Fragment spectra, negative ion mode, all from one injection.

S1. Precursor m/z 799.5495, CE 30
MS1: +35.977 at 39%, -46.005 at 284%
1) 136.0910 : 5.4
2) 227.9951 : 6.1
3) 238.7472 : 6.6
4) 279.2341 : 19.6
5) 281.2489 : 94.6 (C18H33O2-)
6) 307.2648 : 100.0 (C20H35O2-)
7) 309.2800 : 12.9 (C20H37O2-)
8) 378.8301 : 6.0
9) 506.6841 : 5.7
10) 712.4693 : 7.1
11) 799.5450 : 28.1 (precursor)
Annotation: Ion formula C44H80O10P-; adduct and structure open. Class: Glycerophospholipids. (p = 1.00). Elutes at 963 s.

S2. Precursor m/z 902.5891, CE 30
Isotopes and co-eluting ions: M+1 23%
1) 58.9649 : 3.9
2) 78.9590 : 29.5 (O3P-)
3) 96.9598 : 28.6
4) 96.9694 : 100.0 (H2O4P-)
5) 303.2335 : 29.4 (C20H31O2-)
6) 331.2649 : 23.5 (C22H35O2-)
7) 403.6774 : 6.2
8) 580.7057 : 6.0
9) 748.9847 : 6.6
10) 842.5711 : 8.8 (C49H81NO8P- (C2H4O2 lost))
Annotation: Head-group and chain ions give phosphatidylcholine: PC 20:4_22:4, C50H84NO8P, [M+HCOO]-. Elutes at 965 s.

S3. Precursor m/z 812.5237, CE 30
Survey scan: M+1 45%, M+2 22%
1) 86.1136 : 11.9
2) 97.0303 : 11.2 (C5H5O2-)
3) 259.2460 : 13.2
4) 272.1206 : 12.0
5) 303.2333 : 100.0 (C20H31O2-)
6) 329.2498 : 29.2
7) 468.0230 : 14.6
8) 602.2725 : 13.7
Annotation: Ion C47H75NO8P-, likely [M-H]- of C47H76NO8P; structure open. (p = 0.92). Elutes at 966 s.

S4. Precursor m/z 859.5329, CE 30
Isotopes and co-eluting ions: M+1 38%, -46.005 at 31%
1) 60.0006 : 9.7
2) 78.9587 : 13.9 (O3P-)
3) 105.0716 : 10.9 (C8H9-)
4) 152.9961 : 17.1 (C3H6O5P-)
5) 181.1396 : 12.3
6) 193.2406 : 13.7
7) 241.0116 : 74.4 (C6H10O8P-)
8) 255.2327 : 93.4 (C16H31O2-)
9) 305.2494 : 100.0 (C20H33O2-)
10) 859.5344 : 83.1 (precursor)
Annotation: Lipid: PI 16:0_20:3 (C45H81O13P, [M-H]-). Chain lengths come from the fragments; sn-positions and double-bond positions are open. Elutes at 967 s.

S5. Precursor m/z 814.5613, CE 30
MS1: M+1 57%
1) 57.0110 : 3.8
2) 163.9658 : 3.8
3) 164.1748 : 3.6
4) 204.8743 : 4.6
5) 267.2328 : 55.8 (C17H31O2-)
6) 279.2330 : 100.0 (C18H31O2-)
7) 281.2453 : 4.9
8) 300.0215 : 5.4
9) 706.5940 : 5.6
10) 754.5350 : 26.3
Annotation: [M+HCOO]- of PC 17:1_18:2, C43H80NO8P (rule-based lipid annotation). Elutes at 968 s.

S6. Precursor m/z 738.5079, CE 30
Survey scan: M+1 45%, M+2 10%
1) 140.0120 : 3.2
2) 279.2330 : 100.0 (C18H31O2-)
3) 738.5091 : 6.5 (precursor)
Annotation: PE 18:2_18:2, C41H74NO8P, [M-H]-; phosphatidylethanolamine by its class-specific fragments. Elutes at 968 s.

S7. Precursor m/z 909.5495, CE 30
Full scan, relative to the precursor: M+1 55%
1) 78.9589 : 31.0 (O3P-)
2) 96.9697 : 10.6 (H2O4P-)
3) 152.9958 : 29.3 (C3H6O5P-)
4) 223.0011 : 16.4 (C6H8O7P-)
5) 241.0119 : 67.9 (C6H10O8P-)
6) 259.0229 : 8.2 (C6H12O9P-)
7) 283.2652 : 100.0 (C18H35O2-)
8) 297.0384 : 5.9 (C9H14O9P-)
9) 327.2333 : 20.5 (C22H31O2-)
10) 419.2566 : 13.3 (C21H40O6P-)
11) 581.3103 : 10.5 (C27H50O11P-)
12) 599.3177 : 3.1
13) 909.5488 : 50.8 (precursor)
Annotation: [M-H]- of PI 18:0_22:6, C49H83O13P (rule-based lipid annotation). Chain lengths come from the fragments; sn-positions and double-bond positions are open. Elutes at 969 s.

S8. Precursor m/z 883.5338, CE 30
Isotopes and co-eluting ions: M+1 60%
1) 78.9588 : 8.7 (O3P-)
2) 142.9932 : 9.1
3) 152.9960 : 44.5 (C3H6O5P-)
4) 190.7874 : 9.1
5) 241.0121 : 36.9 (C6H10O8P-)
6) 283.2648 : 67.7 (C18H35O2-)
7) 292.8878 : 7.8
8) 315.0475 : 10.2
9) 394.9857 : 8.4
10) 599.3196 : 100.0 (C27H52O12P-)
11) 732.3732 : 8.6
12) 753.5743 : 8.7
Annotation: Ion C47H80O13P-, likely [M-H]- of C47H81O13P; structure open. (p = 0.90). Elutes at 971 s.

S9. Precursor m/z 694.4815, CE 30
1) 59.0135 : 6.3 (C2H3O2-)
2) 78.9590 : 8.0 (O3P-)
3) 165.1142 : 8.4 (C7H17O4-)
4) 303.2326 : 100.0 (C20H31O2-)
5) 356.7604 : 9.1
6) 397.8177 : 10.1
7) 400.1657 : 9.3
8) 400.7080 : 9.9
9) 408.2518 : 18.0 (C19H39NO6P-)
10) 481.9062 : 11.3
11) 482.9059 : 8.0
12) 646.9700 : 9.1
13) 694.4784 : 34.9 (precursor)
Annotation: Ion C39H69NO7P-, likely [M-H]- of C39H70NO7P; structure open. Class: Glycerophospholipids. (p = 0.94). Elutes at 972 s.

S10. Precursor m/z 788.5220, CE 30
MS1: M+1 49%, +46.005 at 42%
1) 78.9591 : 6.4 (O3P-)
2) 140.0124 : 11.4 (C2H7NO4P-)
3) 142.0545 : 6.0
4) 162.8700 : 6.6
5) 167.1998 : 7.1
6) 250.1059 : 5.9
7) 259.2416 : 8.0
8) 279.2324 : 33.1 (C18H31O2-)
9) 303.2331 : 100.0 (C20H31O2-)
10) 305.2480 : 78.1 (C20H33O2-)
11) 329.2488 : 21.5 (C22H33O2-)
12) 346.1570 : 6.7 (C19H25NO3P-)
13) 431.6690 : 6.5
14) 503.2009 : 8.7
Annotation: Lipid: PE 20:3_20:4 (C45H76NO8P, [M-H]-). Elutes at 973 s.

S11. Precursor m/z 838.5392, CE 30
1) 59.0134 : 8.0 (C2H3O2-)
2) 78.9590 : 10.7 (O3P-)
3) 140.0124 : 9.4 (C2H7NO4P-)
4) 152.9958 : 6.9 (C3H6O5P-)
5) 196.0379 : 10.5 (C5H11NO5P-)
6) 283.2420 : 51.9
7) 303.2321 : 7.5 (C20H31O2-)
8) 327.2331 : 100.0 (C22H31O2-)
9) 331.2650 : 35.7 (C22H35O2-)
10) 442.2750 : 9.1 (C30H36NO2-)
11) 460.2834 : 30.5 (C23H43NO6P-)
12) 664.3820 : 7.7
13) 744.1556 : 7.6
14) 770.5108 : 61.9 (C45H73NO7P- (C4H4O lost))
Annotation: Ion C49H77NO8P-, likely [M-H]- of C49H78NO8P; structure open. Class: Glycerophospholipids. (p = 0.95). Elutes at 975 s.

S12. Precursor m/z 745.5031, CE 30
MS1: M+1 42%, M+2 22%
1) 52.0166 : 4.5
2) 58.0237 : 5.1
3) 65.9963 : 4.9
4) 73.9566 : 5.4
5) 165.8734 : 5.0
6) 207.7651 : 5.4
7) 255.2334 : 42.1 (C16H31O2-)
8) 279.2336 : 100.0 (C18H31O2-)
9) 315.6961 : 5.6
10) 455.3242 : 5.9
11) 482.3831 : 7.6
12) 538.4694 : 7.0
13) 745.5047 : 23.6 (precursor)
Annotation: Best ion formula, uncertain: C40H74O10P-. Elutes at 976 s.

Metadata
Instrument: Thermo Q Exactive Orbitrap
Preparation in this study: Heart tissue (15 mg) extracted with 90% isopropanol, dried, reconstituted in acetonitrile/isopropanol/water with Splash Lipidomix standards. C18 reversed-phase UHPLC, Q Exactive Orbitrap, data-dependent MS/MS, positive and negative mode in separate runs.
Method: negative mode
Run type: pooled QC
Run details: chromatography: Reversed phase; Imtakt Cadenza CD-C18 (150 x 2.1mm, 3um); material: Heart; genotype: CHCHD10 S55L Het
Study: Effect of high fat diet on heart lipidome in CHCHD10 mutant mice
